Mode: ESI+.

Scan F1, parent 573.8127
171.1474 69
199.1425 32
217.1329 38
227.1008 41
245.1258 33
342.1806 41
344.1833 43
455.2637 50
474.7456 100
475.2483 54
Unassigned. RT = 300 s

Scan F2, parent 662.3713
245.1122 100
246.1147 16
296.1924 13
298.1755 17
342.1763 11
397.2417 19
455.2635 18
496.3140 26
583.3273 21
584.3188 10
Not annotated. RT = 308 s

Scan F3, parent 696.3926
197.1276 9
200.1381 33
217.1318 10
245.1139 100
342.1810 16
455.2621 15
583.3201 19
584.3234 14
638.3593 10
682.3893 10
Unknown. RT = 335 s

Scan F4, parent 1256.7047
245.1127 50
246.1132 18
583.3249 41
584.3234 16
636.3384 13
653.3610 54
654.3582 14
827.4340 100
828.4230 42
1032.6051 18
Not annotated. RT = 342 s

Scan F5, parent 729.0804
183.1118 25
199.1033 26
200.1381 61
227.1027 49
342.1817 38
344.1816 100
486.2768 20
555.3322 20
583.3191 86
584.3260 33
Not annotated. RT = 346 s

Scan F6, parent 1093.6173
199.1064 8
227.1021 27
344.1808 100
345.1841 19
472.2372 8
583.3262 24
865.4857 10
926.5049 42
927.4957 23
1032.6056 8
No annotation. RT = 348 s

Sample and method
Source: Staphylococcus aureus
Instrument: impact
Study design: Untargeted LC-MS/MS metabolomics of Staphylococcus aureus strains grown in liquid culture in two media, CA-MHB and RPMI with 10% LB. Cultures were sampled at several time points across growth, which supports comparisons of medium and strain.
Strain: LAC
Medium: RPMI + 10% LB
Time: 1.0 h
Method: positive polarity, MS2
Project: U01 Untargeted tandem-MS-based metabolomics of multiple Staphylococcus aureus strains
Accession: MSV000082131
